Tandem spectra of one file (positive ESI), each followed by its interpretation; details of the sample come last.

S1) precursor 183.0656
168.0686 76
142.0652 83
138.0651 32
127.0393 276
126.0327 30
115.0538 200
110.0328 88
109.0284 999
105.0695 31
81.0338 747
Ion C9H11O4+, likely [M+H]+ of C9H10O4; structure open. (p = 0.95). Eluted at 3.2 min.
Fragment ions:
  81.0338: C5H5O+
  109.0284: C6H5O2+
  127.0393: C6H7O3+

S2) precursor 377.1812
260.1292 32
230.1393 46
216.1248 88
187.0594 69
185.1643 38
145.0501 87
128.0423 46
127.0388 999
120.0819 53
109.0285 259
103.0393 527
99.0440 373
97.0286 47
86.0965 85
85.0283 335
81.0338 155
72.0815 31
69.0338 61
The ion is C17H29O9+. (p = 0.93). Eluted at 3.5 min.
Fragment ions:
  69.0338: C4H5O+
  81.0338: C5H5O+
  85.0283: C4H5O2+
  97.0286: C5H5O2+
  99.0440: C5H7O2+
  103.0393: C4H7O3+
  109.0285: C6H5O2+
  127.0388: C6H7O3+
  145.0501: C6H9O4+
  187.0594: C8H11O5+
Candidates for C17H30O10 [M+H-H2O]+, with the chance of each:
  CCCC(C)OC1OC(COC(=O)CC(C)(O)CC(=O)O)C(O)C(O)C1O, p=0.11
  something else, p=0.89

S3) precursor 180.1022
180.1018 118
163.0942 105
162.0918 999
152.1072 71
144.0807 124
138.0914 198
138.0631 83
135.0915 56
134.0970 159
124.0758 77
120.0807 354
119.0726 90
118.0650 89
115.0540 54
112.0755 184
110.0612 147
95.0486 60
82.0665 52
Ion C10H14NO2+, likely [M+H]+ of C10H13NO2; structure open. (p = 0.95). Eluted at 3.1 min.
Fragment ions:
  95.0486: C6H7O+
  112.0755: C6H10NO+
  115.0540: C9H7+
  118.0650: C8H8N+
  120.0807: C8H10N+
  124.0758: C7H10NO+
  134.0970: C9H12N+
  138.0914: C8H12NO+
  144.0807: C10H10N+
  152.1072: C9H14NO+
  162.0918: C10H12NO+
  180.1018: C10H14NO2+ (precursor)

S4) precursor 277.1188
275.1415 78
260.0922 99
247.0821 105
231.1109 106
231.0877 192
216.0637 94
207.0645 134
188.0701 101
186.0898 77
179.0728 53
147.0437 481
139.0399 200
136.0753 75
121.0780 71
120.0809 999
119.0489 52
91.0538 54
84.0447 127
Ion C14H17N2O4+, likely [M+H]+ of C14H16N2O4; structure open. Class: Carboxylic acids and derivatives. (p = 0.90). Eluted at 2.8 min.
Fragment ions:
  84.0447: C4H6NO+
  91.0538: C7H7+
  119.0489: C8H7O+
  120.0809: C8H10N+
  136.0753: C8H10NO+
  139.0399: C7H7O3+
  147.0437: C9H7O2+
  188.0701: C11H10NO2+
  207.0645: C11H11O4+
  260.0922: C14H14NO4+
Candidates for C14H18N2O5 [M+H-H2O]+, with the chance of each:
  Glutamylphenylalanine, NC(CCC(=O)NC(Cc1ccccc1)C(=O)O)C(=O)O, p=0.11
  something else, p=0.89

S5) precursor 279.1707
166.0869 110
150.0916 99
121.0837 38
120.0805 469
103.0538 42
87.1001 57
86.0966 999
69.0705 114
Level 3: C15H22N2O3 | [M+H]+ | H-Leu-Phe-OH or isomer | C(N)(CC(C)C)C(=O)NC(Cc1ccccc1)C(=O)O. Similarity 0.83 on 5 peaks. Eluted at 3.1 min.
Fragment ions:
  69.0705: C5H9+
  86.0966: C5H12N+
  120.0805: C8H10N+
  166.0869: C9H12NO2+

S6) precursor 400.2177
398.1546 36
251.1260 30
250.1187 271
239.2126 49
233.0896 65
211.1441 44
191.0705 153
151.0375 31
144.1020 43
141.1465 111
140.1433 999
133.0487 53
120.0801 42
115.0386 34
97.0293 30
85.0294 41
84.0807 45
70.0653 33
No annotation. Eluted at 3.1 min.

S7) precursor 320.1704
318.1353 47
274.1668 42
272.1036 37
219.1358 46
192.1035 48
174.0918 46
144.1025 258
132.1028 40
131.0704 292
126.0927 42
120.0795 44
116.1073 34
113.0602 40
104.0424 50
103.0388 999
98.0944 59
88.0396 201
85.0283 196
Ion C14H26NO7+, likely [M+H]+ of C14H25NO7; structure open. (p = 0.94). Eluted at 2.9 min.
Fragment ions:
  85.0283: C4H5O2+
  88.0396: C3H6NO2+
  103.0388: C4H7O3+
  131.0704: C6H11O3+
  144.1025: C7H14NO2+
  174.0918: C11H12NO+

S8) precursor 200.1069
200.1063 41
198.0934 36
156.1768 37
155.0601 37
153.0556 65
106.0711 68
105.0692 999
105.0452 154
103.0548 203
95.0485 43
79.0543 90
The ion is C13H14NO+. (p = 0.99). Eluted at 2.9 min.
Fragment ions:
  79.0543: C6H7+
  95.0485: C6H7O+
  103.0548: C8H7+
  105.0692: C8H9+
  200.1063: C13H14NO+ (precursor)

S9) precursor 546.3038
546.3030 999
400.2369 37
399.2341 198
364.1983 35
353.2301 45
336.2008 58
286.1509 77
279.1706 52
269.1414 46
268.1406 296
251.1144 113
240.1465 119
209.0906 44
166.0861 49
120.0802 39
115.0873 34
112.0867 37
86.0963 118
Ion C26H40N7O6+, likely [M+H]+ of C26H39N7O6; structure open. Class: Polypeptides. (p = 0.96). Eluted at 3.5 min.
Fragment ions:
  86.0963: C5H12N+
  112.0867: C5H10N3+
  115.0873: C5H11N2O+
  120.0802: C8H10N+
  166.0861: C9H12NO2+
  240.1465: C10H18N5O2+
  251.1144: C11H15N4O3+
  268.1406: C11H18N5O3+
  279.1706: C15H23N2O3+
  286.1509: C11H20N5O4+
  353.2301: C16H29N6O3+
  364.1983: C17H26N5O4+
  399.2341: C17H31N6O5+
  546.3030: C26H40N7O6+ (precursor)
Candidates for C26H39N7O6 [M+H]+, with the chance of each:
  CC(C)CC(NC(=O)C(CCCNC(=N)N)NC(=O)C1CCC(=O)N1)C(=O)NC(Cc1ccccc1)C(=O)O (in silico), p=0.09
  CCC(C)C(NC(=O)C(CCCNC(=N)N)NC(=O)C1CCC(=O)N1)C(=O)NC(Cc1ccccc1)C(=O)O (in silico), p=0.08
  something else, p=0.83

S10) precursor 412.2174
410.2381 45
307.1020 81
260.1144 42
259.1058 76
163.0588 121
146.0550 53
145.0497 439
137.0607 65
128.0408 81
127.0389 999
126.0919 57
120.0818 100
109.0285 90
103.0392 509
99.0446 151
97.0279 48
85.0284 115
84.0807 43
Ion C17H34NO10+, likely [M+NH4]+ of C17H30O10; structure open. (p = 0.94). Eluted at 3.6 min.
Fragment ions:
  85.0284: C4H5O2+
  97.0279: C5H5O2+
  99.0446: C5H7O2+
  103.0392: C4H7O3+
  109.0285: C6H5O2+
  127.0389: C6H7O3+
  137.0607: C8H9O2+
  145.0497: C6H9O4+
Candidates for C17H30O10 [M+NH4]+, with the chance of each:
  CCCC(C)OC1OC(COC(=O)CC(C)(O)CC(=O)O)C(O)C(O)C1O, p=0.23
  CC(C)CCOC1OC(COC(=O)CC(C)(O)CC(=O)O)C(O)C(O)C1O (in silico), p=0.03
  something else, p=0.74

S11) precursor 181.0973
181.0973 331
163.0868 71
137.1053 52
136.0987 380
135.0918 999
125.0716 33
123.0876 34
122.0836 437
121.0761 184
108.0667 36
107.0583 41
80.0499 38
The ion is C9H13N2O2+. (p = 0.99). Eluted at 2.8 min.
Fragment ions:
  121.0761: C7H9N2+
  122.0836: C7H10N2+•
  135.0918: C8H11N2+
  136.0987: C8H12N2+•
  163.0868: C9H11N2O+
  181.0973: C9H13N2O2+ (precursor)

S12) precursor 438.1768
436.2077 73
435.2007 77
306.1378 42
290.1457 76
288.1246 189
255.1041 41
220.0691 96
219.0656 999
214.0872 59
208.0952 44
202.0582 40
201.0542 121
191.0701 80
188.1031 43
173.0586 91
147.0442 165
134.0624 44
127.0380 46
Unknown. Eluted at 2.6 min.

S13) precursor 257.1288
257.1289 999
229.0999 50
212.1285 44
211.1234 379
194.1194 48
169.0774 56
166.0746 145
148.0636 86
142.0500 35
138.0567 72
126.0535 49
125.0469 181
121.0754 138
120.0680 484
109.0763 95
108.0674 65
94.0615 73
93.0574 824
The ion is C15H17N2O2+. Class: Carboxylic acids and derivatives. (p = 0.99). Eluted at 3.3 min.
Fragment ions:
  93.0574: C6H7N+•
  109.0763: C6H9N2+
  120.0680: C7H8N2+•
  121.0754: C7H9N2+
  125.0469: C6H7NO2+•
  148.0636: C8H8N2O+•
  166.0746: C8H10N2O2+•
  211.1234: C14H15N2+
  257.1289: C15H17N2O2+ (precursor)

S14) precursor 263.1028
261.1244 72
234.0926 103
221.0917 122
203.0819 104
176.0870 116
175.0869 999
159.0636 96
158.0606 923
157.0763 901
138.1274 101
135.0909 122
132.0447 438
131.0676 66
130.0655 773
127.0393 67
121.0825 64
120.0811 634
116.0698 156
Ion C13H15N2O4+, likely [M+H]+ of C13H14N2O4; structure open. (p = 0.94). Eluted at 2.8 min.
Fragment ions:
  116.0698: C5H10NO2+
  120.0811: C8H10N+
  127.0393: C6H7O3+
  130.0655: C9H8N+
  132.0447: C8H6NO+
  135.0909: C8H11N2+
  157.0763: C10H9N2+
  158.0606: C10H8NO+
  175.0869: C10H11N2O+
  203.0819: C11H11N2O2+
  221.0917: C11H13N2O3+
Candidates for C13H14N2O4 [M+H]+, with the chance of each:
  2-acetamido-3-(2-oxo-1,3-dihydroindol-3-yl)propanoic acid, CC(=O)NC(CC1C(=O)Nc2ccccc21)C(=O)O, p=0.30
  CC(=O)N1C(C(=O)O)CC2(O)c3ccccc3NC12, p=0.15
  something else, p=0.55

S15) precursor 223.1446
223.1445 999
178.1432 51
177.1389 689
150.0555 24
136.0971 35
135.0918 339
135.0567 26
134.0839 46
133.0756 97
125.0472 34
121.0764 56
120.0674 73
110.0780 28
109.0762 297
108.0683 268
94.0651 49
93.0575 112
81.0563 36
The ion is C12H19N2O2+. Class: Carboxylic acids and derivatives. (p = 1.00). Eluted at 3.2 min.
Fragment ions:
  93.0575: C6H7N+•
  94.0651: C6H8N+
  108.0683: C6H8N2+•
  109.0762: C6H9N2+
  120.0674: C7H8N2+•
  121.0764: C7H9N2+
  133.0756: C8H9N2+
  135.0918: C8H11N2+
  177.1389: C11H17N2+
  223.1445: C12H19N2O2+ (precursor)

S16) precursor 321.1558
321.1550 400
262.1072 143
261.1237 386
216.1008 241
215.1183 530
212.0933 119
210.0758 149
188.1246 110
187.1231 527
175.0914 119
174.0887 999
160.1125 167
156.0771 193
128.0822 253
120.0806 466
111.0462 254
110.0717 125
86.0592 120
Ion C15H21N4O4+, likely [M+H]+ of C15H20N4O4; structure open. (p = 0.93). Eluted at 3.1 min.
Fragment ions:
  110.0717: C5H8N3+
  120.0806: C8H10N+
  128.0822: C5H10N3O+
  156.0771: C6H10N3O2+
  160.1125: C11H14N+
  187.1231: C12H15N2+
  210.0758: C10H12NO4+
  215.1183: C13H15N2O+
  216.1008: C11H12N4O+•
  261.1237: C14H17N2O3+
  262.1072: C14H16NO4+
  321.1550: C15H21N4O4+ (precursor)
Candidates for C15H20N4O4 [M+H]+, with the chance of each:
  NC(N)=NCCCC(=O)C(=O)NC(Cc1ccccc1)C(=O)O (in silico), p=0.17
  something else, p=0.83

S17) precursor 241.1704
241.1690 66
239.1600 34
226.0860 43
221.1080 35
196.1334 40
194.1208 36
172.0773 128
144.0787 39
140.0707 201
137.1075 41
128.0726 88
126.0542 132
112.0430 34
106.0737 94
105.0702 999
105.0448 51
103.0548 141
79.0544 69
Ion C16H21N2+, likely [M+H]+ of C16H20N2; structure open. (p = 0.93). Eluted at 3.6 min.
Fragment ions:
  79.0544: C6H7+
  103.0548: C8H7+
  105.0448: C6H5N2+
  105.0702: C8H9+
  137.1075: C8H13N2+
  241.1690: C16H21N2+ (precursor)
Candidates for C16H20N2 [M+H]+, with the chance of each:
  1,2-bis(2-phenylethyl)hydrazine, c1ccc(CCNNCCc2ccccc2)cc1, p=0.23
  something else, p=0.77

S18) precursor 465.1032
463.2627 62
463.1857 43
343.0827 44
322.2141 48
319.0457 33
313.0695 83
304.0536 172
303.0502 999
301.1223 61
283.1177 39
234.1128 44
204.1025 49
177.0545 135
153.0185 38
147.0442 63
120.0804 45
Tentative: Hyperoside (C21H20O12, [M+H]+), OC1C(O)C(CO)OC(Oc2c(-c3ccc(O)c(O)c3)oc3cc(O)cc(O)c3c2=O)C1O, or a close isomer. Ambiguous: Isoquercitroside (O=c1c(OC2OC(C(O)CO)C(O)C2O)c(-c2ccc(O)c(O)c2)oc2cc(O)cc(O)c12) fits too. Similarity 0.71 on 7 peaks. Eluted at 3.5 min.
Fragment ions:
  303.0502: C15H11O7+

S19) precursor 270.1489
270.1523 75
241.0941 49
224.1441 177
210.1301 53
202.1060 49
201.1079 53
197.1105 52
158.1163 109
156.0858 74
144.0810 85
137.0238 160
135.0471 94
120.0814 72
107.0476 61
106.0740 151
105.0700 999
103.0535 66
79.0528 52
Ion C17H20NO2+, likely [M+H]+ of C17H19NO2; structure open. (p = 0.98). Eluted at 3.7 min.
Fragment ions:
  103.0535: C8H7+
  105.0700: C8H9+
  120.0814: C8H10N+
  144.0810: C10H10N+
  224.1441: C16H18N+
  270.1523: C17H20NO2+ (precursor)

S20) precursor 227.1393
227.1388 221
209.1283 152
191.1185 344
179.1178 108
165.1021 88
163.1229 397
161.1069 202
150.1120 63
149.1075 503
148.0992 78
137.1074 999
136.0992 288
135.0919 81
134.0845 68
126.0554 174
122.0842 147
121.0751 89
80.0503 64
Ion C11H19N2O3+, likely [M+H]+ of C11H18N2O3; structure open. (p = 0.99). Eluted at 2.6 min.
Fragment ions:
  80.0503: C5H6N+
  122.0842: C7H10N2+•
  126.0554: C6H8NO2+
  135.0919: C8H11N2+
  136.0992: C8H12N2+•
  137.1074: C8H13N2+
  149.1075: C9H13N2+
  161.1069: C10H13N2+
  163.1229: C10H15N2+
  165.1021: C9H13N2O+
  179.1178: C10H15N2O+
  191.1185: C11H15N2O+
  209.1283: C11H17N2O2+
  227.1388: C11H19N2O3+ (precursor)

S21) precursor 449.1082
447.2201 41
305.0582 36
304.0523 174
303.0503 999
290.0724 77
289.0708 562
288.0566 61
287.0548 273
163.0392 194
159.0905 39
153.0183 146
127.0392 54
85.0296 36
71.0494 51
Level 3: C21H20O11 | [M+H]+ | quercitrin or isomer | CC1OC(Oc2c(-c3ccc(O)c(O)c3)oc3cc(O)cc(O)c3c2=O)C(O)C(O)C1O. (Phenylpropanoids and polyketides / Flavonoids). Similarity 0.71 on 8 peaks. Eluted at 3.7 min.
Fragment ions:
  71.0494: C4H7O+
  153.0183: C7H5O4+
  287.0548: C15H11O6+
  303.0503: C15H11O7+

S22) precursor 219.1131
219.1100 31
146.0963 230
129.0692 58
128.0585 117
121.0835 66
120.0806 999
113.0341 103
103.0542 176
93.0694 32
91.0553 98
Ion C12H15N2O2+, likely [M+H]+ of C12H14N2O2; structure open. Class: Carboxylic acids and derivatives. (p = 0.97). Eluted at 2.9 min.
Fragment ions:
  103.0542: C8H7+
  113.0341: C4H5N2O2+
  120.0806: C8H10N+
  129.0692: C10H9+
  146.0963: C10H12N+
Candidates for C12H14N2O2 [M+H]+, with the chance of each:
  Cyclo(L-Phe-Ala), CC1NC(=O)C(Cc2ccccc2)NC1=O, p=0.45
  something else, p=0.55

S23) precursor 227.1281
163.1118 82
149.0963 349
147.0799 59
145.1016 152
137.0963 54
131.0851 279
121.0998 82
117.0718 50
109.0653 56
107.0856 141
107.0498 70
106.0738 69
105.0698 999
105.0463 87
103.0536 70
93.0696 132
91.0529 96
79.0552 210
C12H18O4, [M+H]+: 12-hydroxyjasmonic acid or an isomer (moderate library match). O=C(O)CC1CCC(=O)C1CC=CCCO. (Lipids and lipid-like molecules / Fatty Acyls). Eluted at 3.1 min.
Fragment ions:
  79.0552: C6H7+
  93.0696: C7H9+
  103.0536: C8H7+
  105.0698: C8H9+
  107.0498: C7H7O+
  107.0856: C8H11+
  109.0653: C7H9O+
  131.0851: C10H11+
  137.0963: C9H13O+
  145.1016: C11H13+
  147.0799: C10H11O+
  149.0963: C10H13O+
  163.1118: C11H15O+

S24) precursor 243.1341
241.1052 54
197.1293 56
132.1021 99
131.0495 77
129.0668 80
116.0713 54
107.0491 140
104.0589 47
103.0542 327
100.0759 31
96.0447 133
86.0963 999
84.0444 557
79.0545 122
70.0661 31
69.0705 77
The ion is C11H19N2O4+. Class: Carboxylic acids and derivatives. (p = 1.00). Eluted at 2.8 min.
Fragment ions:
  69.0705: C5H9+
  79.0545: C6H7+
  84.0444: C4H6NO+
  86.0963: C5H12N+
  96.0447: C5H6NO+
  103.0542: C8H7+
  107.0491: C7H7O+
  116.0713: C5H10NO2+
  129.0668: C5H9N2O2+
  131.0495: C9H7O+
  132.1021: C6H14NO2+
  197.1293: C10H17N2O2+

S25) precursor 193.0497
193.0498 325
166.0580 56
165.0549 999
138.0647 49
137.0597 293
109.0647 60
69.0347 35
The ion is C10H9O4+. (p = 1.00). Eluted at 2.9 min.
Fragment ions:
  109.0647: C7H9O+
  137.0597: C8H9O2+
  165.0549: C9H9O3+
  193.0498: C10H9O4+ (precursor)

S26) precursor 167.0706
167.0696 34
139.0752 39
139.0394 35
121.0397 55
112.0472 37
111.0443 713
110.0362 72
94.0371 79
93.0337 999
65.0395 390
Putatively 3-Ethoxy-4-hydroxybenzaldehyde (C9H10O3, [M+H]+): Oc1ccc(C=O)cc1OCC. (Organic oxygen compounds > Organooxygen compounds). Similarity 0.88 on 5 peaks. Eluted at 3.6 min.
Fragment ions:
  65.0395: C5H5+
  93.0337: C6H5O+
  111.0443: C6H7O2+
  139.0394: C7H7O3+
  139.0752: C8H11O2+
  167.0696: C9H11O3+ (precursor)

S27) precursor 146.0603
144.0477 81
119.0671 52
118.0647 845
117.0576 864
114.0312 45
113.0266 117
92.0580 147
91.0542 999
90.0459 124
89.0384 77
The ion is C9H8NO+. (p = 1.00). Eluted at 3.5 min.
Fragment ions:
  89.0384: C7H5+
  90.0459: C7H6+•
  91.0542: C7H7+
  117.0576: C8H7N+•
  118.0647: C8H8N+

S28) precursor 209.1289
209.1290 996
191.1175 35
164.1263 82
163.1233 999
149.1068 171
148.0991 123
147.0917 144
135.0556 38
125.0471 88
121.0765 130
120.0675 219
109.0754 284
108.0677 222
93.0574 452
The ion is C11H17N2O2+. Class: Carboxylic acids and derivatives. (p = 0.99). Eluted at 2.6 min.
Fragment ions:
  93.0574: C6H7N+•
  108.0677: C6H8N2+•
  109.0754: C6H9N2+
  120.0675: C7H8N2+•
  121.0765: C7H9N2+
  147.0917: C9H11N2+
  148.0991: C9H12N2+•
  149.1068: C9H13N2+
  163.1233: C10H15N2+
  209.1290: C11H17N2O2+ (precursor)

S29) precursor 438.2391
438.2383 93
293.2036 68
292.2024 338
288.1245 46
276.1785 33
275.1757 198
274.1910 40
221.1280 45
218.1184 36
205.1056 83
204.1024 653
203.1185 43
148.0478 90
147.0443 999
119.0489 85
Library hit: Dicoumaroyl Spermidine; C25H31N3O4; [M+H]+; O=C(C=Cc1ccc(O)cc1)NCCCCNCCCNC(=O)C=Cc1ccc(O)cc1. Class: Benzenoids > Benzene and substituted derivatives. Eluted at 3.5 min.
Fragment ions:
  119.0489: C8H7O+
  147.0443: C9H7O2+ coumaroyl acylium
  203.1185: C12H15N2O+
  204.1024: C12H14NO2+
  221.1280: C12H17N2O2+
  274.1910: C16H24N3O+
  275.1757: C16H23N2O2+
  292.2024: C16H26N3O2+
  438.2383: C25H32N3O4+ (precursor)

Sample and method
Source given for the study: food metagenome
MS platform: maXis
Preparation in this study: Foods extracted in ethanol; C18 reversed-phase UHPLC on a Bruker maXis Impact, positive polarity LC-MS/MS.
Extract: ethanol
Material: food
Method: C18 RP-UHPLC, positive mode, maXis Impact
Dose: 1x dilution
Title: FOOD Project - Plate 1
MassIVE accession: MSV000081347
